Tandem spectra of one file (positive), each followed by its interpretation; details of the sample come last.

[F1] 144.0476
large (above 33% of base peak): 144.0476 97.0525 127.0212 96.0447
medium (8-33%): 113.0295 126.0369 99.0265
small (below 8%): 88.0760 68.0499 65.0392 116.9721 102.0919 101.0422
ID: Ion formula C6H10NOS+; adduct and structure open. Estimated probability 1.00. Eluted at 1.2 min.
Peaks: 144.0476 C6H10NOS+ precursor; 127.0212 C6H7OS+ (NH3 lost); 126.0369 C6H8NS+ (H2O lost); 99.0265 C5H7S+ (CH3NO lost); 96.0447 C5H6NO+ (CH4S lost); 68.0499 C4H6N+ (C2H4OS lost); 65.0392 C5H5+ (CH5NOS lost)

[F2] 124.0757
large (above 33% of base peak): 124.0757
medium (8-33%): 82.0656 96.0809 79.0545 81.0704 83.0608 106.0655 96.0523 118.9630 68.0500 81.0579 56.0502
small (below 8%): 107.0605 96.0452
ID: Ion formula C7H10NO+; adduct and structure open. Estimated probability 0.99. Eluted at 1.2 min.
Peaks: 124.0757 C7H10NO+ precursor; 106.0655 C7H8N+ (H2O lost); 96.0809 C6H10N+ (CO lost); 96.0452 C5H6NO+ (C2H4 lost); 82.0656 C5H8N+ (C2H2O lost); 81.0704 C6H9+ (HNCO lost); 79.0545 C6H7+ (CH3NO lost); 68.0500 C4H6N+ (C3H4O lost); 56.0502 C3H6N+ (C4H4O lost)

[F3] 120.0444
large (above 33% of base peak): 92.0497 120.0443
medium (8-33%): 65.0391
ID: 2-Aminobenzoic acid, Nc1ccccc1C(=O)O; C7H7NO2, [M+H-H2O]+. No standard was run. Estimated probability 0.94. Eluted at 1.2 min.
Peaks: 120.0443 C7H6NO+ precursor; 92.0497 C6H6N+ (CO lost); 65.0391 C5H5+ (C2HNO lost)
Possible structures for C7H7NO2 [M+H-H2O]+ (probability): 2-Aminobenzoic acid, Nc1ccccc1C(=O)O: 0.94; not listed: 0.06

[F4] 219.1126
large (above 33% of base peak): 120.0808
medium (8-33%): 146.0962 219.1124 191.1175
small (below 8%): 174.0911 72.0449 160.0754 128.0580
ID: Ion formula C12H15N2O2+; adduct and structure open. Likely class: Carboxylic acids and derivatives. Estimated probability 1.00. Eluted at 1.2 min.
Peaks: 219.1124 C12H15N2O2+ precursor; 191.1175 C11H15N2O+ (CO lost); 174.0911 C11H12NO+ (CH3NO lost); 160.0754 C10H10NO+ (C2H5NO lost); 146.0962 C10H12N+ (C2H3NO2 lost); 120.0808 C8H10N+ (C4H5NO2 lost); 72.0449 C3H6NO+
Possible structures for C12H14N2O2 [M+H]+ (probability): Cyclo(L-Phe-Ala), CC1NC(=O)C(Cc2ccccc2)NC1=O: 0.46; not listed: 0.54

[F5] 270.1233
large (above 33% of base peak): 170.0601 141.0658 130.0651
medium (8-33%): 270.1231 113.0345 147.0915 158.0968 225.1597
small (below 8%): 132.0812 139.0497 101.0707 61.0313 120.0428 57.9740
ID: Ion formula probably C15H16N3O2+. Estimated probability 0.79. Eluted at 1.3 min.
Peaks: 270.1231 C15H16N3O2+ precursor; 170.0601 C11H8NO+; 158.0968 C11H12N+; 147.0915 C9H11N2+; 141.0658 C6H9N2O2+; 139.0497 C6H7N2O2+; 132.0812 C9H10N+; 130.0651 C9H8N+; 113.0345 C4H5N2O2+; 101.0707 C4H9N2O+

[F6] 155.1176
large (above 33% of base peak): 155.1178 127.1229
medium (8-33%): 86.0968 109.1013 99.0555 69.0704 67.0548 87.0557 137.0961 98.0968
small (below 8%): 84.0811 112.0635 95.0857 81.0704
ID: Ion formula C8H15N2O+; adduct and structure open. Estimated probability 1.00. Eluted at 1.3 min.
Peaks: 155.1178 C8H15N2O+ precursor; 127.1229 C7H15N2+ (CO lost); 99.0555 C4H7N2O+ (C4H8 lost); 98.0968 C6H12N+ (C2H3NO lost); 95.0857 C7H11+ (CH4N2O lost); 87.0557 C3H7N2O+ (C5H8 lost); 86.0968 C5H12N+ (C3H3NO lost); 84.0811 C5H10N+ (C3H5NO lost); 81.0704 C6H9+ (C2H6N2O lost); 69.0704 C5H9+ (C3H6N2O lost); 67.0548 C5H7+ (C3H8N2O lost)

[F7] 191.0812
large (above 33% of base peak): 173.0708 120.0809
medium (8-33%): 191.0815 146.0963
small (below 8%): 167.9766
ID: C10H11N2O2+; most likely C10H10N2O2 as [M+H]+. No structure assigned. Estimated probability 0.93. Eluted at 1.3 min.
Peaks: 191.0815 C10H11N2O2+ precursor; 173.0708 C10H9N2O+ (H2O lost); 120.0809 C8H10N+ (C2HNO2 lost)
Possible structures for C10H10N2O2 [M+H]+ (probability): 2-[(1S)-1-hydroxyethyl]-1H-quinazolin-4-one, CC(O)c1nc(O)c2ccccc2n1: 0.34; not listed: 0.66

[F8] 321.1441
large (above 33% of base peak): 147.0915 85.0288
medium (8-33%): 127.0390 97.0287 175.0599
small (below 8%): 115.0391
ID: C16H21N2O5+; most likely C16H20N2O5 as [M+H]+. No structure assigned. Likely class: Nucleoside and nucleotide analogues. Estimated probability 0.77. Eluted at 1.4 min.
Peaks: 175.0599 C7H11O5+; 147.0915 C9H11N2+; 127.0390 C6H7O3+; 115.0391 C5H7O3+; 97.0287 C5H5O2+; 85.0288 C4H5O2+
Possible structures for C16H20N2O5 [M+H]+ (probability): CC(=O)OC1C(O)C(CO)OC1n1cnc2cc(C)c(C)cc21 (in silico): 0.13; not listed: 0.87

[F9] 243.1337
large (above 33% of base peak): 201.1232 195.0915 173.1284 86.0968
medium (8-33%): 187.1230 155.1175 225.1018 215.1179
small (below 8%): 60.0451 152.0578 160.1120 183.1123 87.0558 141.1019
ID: Ion formula C11H19N2O4+; adduct and structure open. Likely class: Carboxylic acids and derivatives. Estimated probability 0.99. Eluted at 1.4 min.
Peaks: 201.1232 C9H17N2O3+ (C2H2O lost); 183.1123 C9H15N2O2+ (C2H4O2 lost); 173.1284 C8H17N2O2+ (C3H2O2 lost); 155.1175 C8H15N2O+ (C3H4O3 lost); 141.1019 C7H13N2O+; 87.0558 C3H7N2O+; 86.0968 C5H12N+; 60.0451 C2H6NO+

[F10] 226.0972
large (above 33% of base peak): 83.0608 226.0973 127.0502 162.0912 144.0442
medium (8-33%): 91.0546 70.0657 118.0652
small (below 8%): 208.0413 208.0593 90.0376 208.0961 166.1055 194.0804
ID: C13H12N3O+; most likely C13H11N3O as [M+H]+. No structure assigned. Likely class: Indoles and derivatives. Estimated probability 0.93. Eluted at 1.4 min.
Peaks: 226.0973 C13H12N3O+ precursor; 144.0442 C9H6NO+ (C4H6N2 lost); 118.0652 C8H8N+; 91.0546 C7H7+; 83.0608 C4H7N2+
Possible structures for C13H11N3O [M+H]+ (probability): 1H-indol-3-yl-(1-methylimidazol-2-yl)methanone, Cn1ccnc1C(=O)c1c[nH]c2ccccc12: 0.15; Cc1c[nH]c(C(=O)c2c[nH]c3ccccc23)n1 (in silico): 0.03; not listed: 0.82

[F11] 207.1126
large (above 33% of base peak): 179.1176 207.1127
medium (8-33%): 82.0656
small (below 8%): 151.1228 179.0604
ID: Ion formula C11H15N2O2+; adduct and structure open. Estimated probability 0.99. Eluted at 1.4 min.
Peaks: 207.1127 C11H15N2O2+ precursor; 179.1176 C10H15N2O+ (CO lost); 151.1228 C9H15N2+ (C2O2 lost); 82.0656 C5H8N+

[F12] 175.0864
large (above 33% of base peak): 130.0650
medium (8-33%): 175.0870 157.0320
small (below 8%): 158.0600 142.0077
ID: Ion formula C10H11N2O+; adduct and structure open. Likely class: Indoles and derivatives. Estimated probability 1.00. Eluted at 1.4 min.
Peaks: 175.0870 C10H11N2O+ precursor; 158.0600 C10H8NO+ (NH3 lost); 130.0650 C9H8N+ (CH3NO lost)

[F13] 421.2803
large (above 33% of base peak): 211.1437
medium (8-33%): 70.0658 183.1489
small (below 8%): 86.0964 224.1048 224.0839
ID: Ion formula C22H37N4O4+; adduct and structure open. Estimated probability 1.00. Eluted at 1.5 min.
Peaks: 211.1437 C11H19N2O2+; 183.1489 C10H19N2O+; 86.0964 C5H12N+; 70.0658 C4H8N+

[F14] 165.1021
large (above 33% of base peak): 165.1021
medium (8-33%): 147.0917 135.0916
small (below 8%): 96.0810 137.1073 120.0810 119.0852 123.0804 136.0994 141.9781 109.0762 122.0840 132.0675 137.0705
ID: C9H13N2O+; most likely C9H12N2O as [M+H]+. No structure assigned. Estimated probability 0.84. Eluted at 1.5 min.
Peaks: 165.1021 C9H13N2O+ precursor; 147.0917 C9H11N2+ (H2O lost); 137.1073 C8H13N2+ (CO lost); 137.0705 C7H9N2O+ (C2H4 lost); 135.0916 C8H11N2+ (CH2O lost); 123.0804 C8H11O+ (CH2N2 lost); 120.0810 C8H10N+ (CH3NO lost); 109.0762 C6H9N2+ (C3H4O lost); 96.0810 C6H10N+ (C3H3NO lost)

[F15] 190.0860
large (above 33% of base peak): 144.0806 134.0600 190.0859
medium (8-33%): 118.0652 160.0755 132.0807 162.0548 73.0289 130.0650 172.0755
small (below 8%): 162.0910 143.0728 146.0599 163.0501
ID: Ion formula C11H12NO2+; adduct and structure open. Estimated probability 1.00. Eluted at 1.5 min.
Peaks: 190.0859 C11H12NO2+ precursor; 172.0755 C11H10NO+ (H2O lost); 162.0910 C10H12NO+ (CO lost); 162.0548 C9H8NO2+ (C2H4 lost); 160.0755 C10H10NO+ (CH2O lost); 144.0806 C10H10N+ (CH2O2 lost); 134.0600 C8H8NO+ (C3H4O lost); 132.0807 C9H10N+ (C2H2O2 lost); 130.0650 C9H8N+ (C2H4O2 lost); 118.0652 C8H8N+ (C3H4O2 lost); 73.0289 C3H5O2+

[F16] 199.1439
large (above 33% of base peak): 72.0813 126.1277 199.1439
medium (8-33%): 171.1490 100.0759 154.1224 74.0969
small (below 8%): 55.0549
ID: Ion formula C10H19N2O2+; adduct and structure open. Estimated probability 1.00. Eluted at 1.5 min.
Peaks: 199.1439 C10H19N2O2+ precursor; 171.1490 C9H19N2O+ (CO lost); 154.1224 C9H16NO+ (CH3NO lost); 126.1277 C8H16N+ (C2H3NO2 lost); 100.0759 C5H10NO+ (C5H9NO lost); 74.0969 C4H12N+; 72.0813 C4H10N+; 55.0549 C4H7+

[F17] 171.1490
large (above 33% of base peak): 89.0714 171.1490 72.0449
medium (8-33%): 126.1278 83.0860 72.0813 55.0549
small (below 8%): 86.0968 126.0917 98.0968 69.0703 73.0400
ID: Ion formula C9H19N2O+; adduct and structure open. Possibly formed in the source. Estimated probability 1.00. Eluted at 1.5 min.
Peaks: 171.1490 C9H19N2O+ precursor; 126.1278 C8H16N+ (CH3NO lost); 126.0917 C7H12NO+ (C2H7N lost); 98.0968 C6H12N+ (C3H7NO lost); 89.0714 C3H9N2O+ (C6H10 lost); 86.0968 C5H12N+ (C4H7NO lost); 83.0860 C6H11+ (C3H8N2O lost); 72.0813 C4H10N+ (C5H9NO lost); 72.0449 C3H6NO+ (C6H13N lost); 55.0549 C4H7+

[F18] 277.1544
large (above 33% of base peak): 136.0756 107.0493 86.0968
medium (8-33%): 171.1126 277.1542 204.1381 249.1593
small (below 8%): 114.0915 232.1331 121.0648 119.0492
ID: [M+H]+, C15H20N2O3, CC(C)CC1NC(=O)C(Cc2ccc(O)cc2)NC1=O, Cyclo(Tyr-Leu) [level 2] Stereochemistry is not determined. Class: Organic acids and derivatives > Carboxylic acids and derivatives. Eluted at 1.5 min.
Peaks: 277.1542 C15H21N2O3+ precursor; 249.1593 C14H21N2O2+ (CO lost); 232.1331 C14H18NO2+ (CH3NO lost); 204.1381 C13H18NO+ (C2H3NO2 lost); 171.1126 C8H15N2O2+; 136.0756 C8H10NO+; 121.0648 C8H9O+; 119.0492 C8H7O+; 114.0915 C6H12NO+; 107.0493 C7H7O+; 86.0968 C5H12N+

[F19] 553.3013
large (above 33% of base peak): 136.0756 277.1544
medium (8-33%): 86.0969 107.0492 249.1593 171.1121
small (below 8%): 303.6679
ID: Ion formula C30H41N4O6+; adduct and structure open. Likely class: Carboxylic acids and derivatives. Estimated probability 0.99. Eluted at 1.6 min.
Peaks: 277.1544 C15H21N2O3+; 249.1593 C14H21N2O2+; 171.1121 C8H15N2O2+; 136.0756 C8H10NO+; 107.0492 C7H7O+; 86.0969 C5H12N+

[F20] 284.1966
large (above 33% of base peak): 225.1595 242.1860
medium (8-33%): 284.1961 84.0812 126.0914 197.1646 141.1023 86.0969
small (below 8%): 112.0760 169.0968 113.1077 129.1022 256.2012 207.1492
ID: C14H26N3O3+; most likely C14H25N3O3 as [M+H]+. No structure assigned. Estimated probability 0.72. Eluted at 1.6 min.
Peaks: 284.1961 C14H26N3O3+ precursor; 242.1860 C12H24N3O2+ (C2H2O lost); 225.1595 C12H21N2O2+ (C2H5NO lost); 197.1646 C11H21N2O+ (C3H5NO2 lost); 169.0968 C8H13N2O2+; 141.1023 C7H13N2O+; 126.0914 C7H12NO+; 112.0760 C6H10NO+; 86.0969 C5H12N+; 84.0812 C5H10N+
Possible structures for C14H25N3O3 [M+H]+ (probability): CC(=O)NCCCCC1NC(=O)C(CC(C)C)NC1=O (in silico): 0.13; not listed: 0.87

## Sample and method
Sample origin: Streptomyces sp.
Instrument: Q Exactive HF
Data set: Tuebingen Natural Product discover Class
